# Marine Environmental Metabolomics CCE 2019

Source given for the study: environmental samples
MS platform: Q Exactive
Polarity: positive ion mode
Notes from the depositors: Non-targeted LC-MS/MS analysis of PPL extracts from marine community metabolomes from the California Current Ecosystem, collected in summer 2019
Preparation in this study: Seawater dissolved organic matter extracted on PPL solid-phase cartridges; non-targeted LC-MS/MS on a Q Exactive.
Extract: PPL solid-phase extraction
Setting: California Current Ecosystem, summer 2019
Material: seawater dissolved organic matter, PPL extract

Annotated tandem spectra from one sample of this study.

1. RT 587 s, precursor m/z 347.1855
283.1692 : 100 <C19H23O2+ (CH2O2 + H2O lost)>, 347.1846 : 70 <C20H27O5+ precursor>, 329.1745 : 52, 226.1714 : 45 <C17H22+•>, 301.1802 : 38 <C19H25O3+ (CH2O2 lost)>,
211.1480 : 36 <C16H19+>, 265.1585 : 36, 227.1427 : 35, 287.1643 : 34 <C18H23O3+ (C2H4O2 lost)>, 269.1542 : 33 <C18H21O2+ (C2H6O3 lost)>
Annotation?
Ion formula C20H27O5+; adduct and structure open. Estimated probability 0.99.

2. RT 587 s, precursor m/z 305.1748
305.1748 : 100 <C18H25O4+ precursor>, 287.1645 : 67 <C18H23O3+ (H2O lost)>, 245.1536 : 56 <C16H21O2+ (C2H4O2 lost)>, 287.2006 : 44, 205.1224 : 44 <C13H17O2+>,
259.1688 : 40, 171.1168 : 37 <C13H15+>, 227.1425 : 32, 119.0858 : 32 <C9H11+>, 199.1486 : 31 <C15H19+>
What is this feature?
Ion formula C18H25O4+; adduct and structure open. Estimated probability 1.00.

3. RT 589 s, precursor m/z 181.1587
181.1586 : 100 <C12H21O+ precursor>, 125.0963 : 70 <C8H13O+ (C4H8 lost)>, 97.0653 : 31 <C6H9O+ (C6H12 lost)>, 111.0809 : 13 <C7H11O+ (C5H10 lost)>, 121.1014 : 11 <C9H13+ (C3H8O lost)>,
107.0861 : 8 <C8H11+ (C4H10O lost)>, 83.0496 : 7 <C5H7O+ (C7H14 lost)>, 93.0703 : 6 <C7H9+ (C5H12O lost)>, 123.1167 : 6 <C9H15+ (C3H6O lost)>, 111.9689 : 5
What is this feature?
Ion formula C12H21O+; adduct and structure open. Possibly formed in the source. Estimated probability 1.00.

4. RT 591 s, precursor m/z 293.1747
153.0911 : 100 <C9H13O2+>, 197.1537 : 54 <C12H21O2+ (C5H4O2 lost)>, 97.0289 : 54 <C5H5O2+>, 149.0236 : 34 <C8H5O3+>, 141.0911 : 26 <C8H13O2+>,
131.0857 : 22 <C10H11+>, 237.1115 : 16, 275.2013 : 16, 203.1071 : 15 <C13H15O2+ (C4H10O2 lost)>, 293.1758 : 14 <C17H25O4+ precursor>
What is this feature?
Ion formula C17H25O4+; adduct and structure open. Estimated probability 1.00.

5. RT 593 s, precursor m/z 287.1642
287.1646 : 100 <C18H23O3+ precursor>, 231.1015 : 52 <C14H15O3+ (C4H8 lost)>, 227.1427 : 40, 269.1542 : 34 <C18H21O2+ (H2O lost)>, 213.1272 : 27 <C15H17O+ (C3H6O2 lost)>,
241.1592 : 24 <C17H21O+ (CH2O2 lost)>, 185.1324 : 23 <C14H17+>, 171.1171 : 21 <C13H15+>, 157.1012 : 21 <C12H13+>, 199.1481 : 19 <C15H19+ (C3H4O3 lost)>
Identity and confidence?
Ion formula C18H23O3+; adduct and structure open. Estimated probability 1.00.
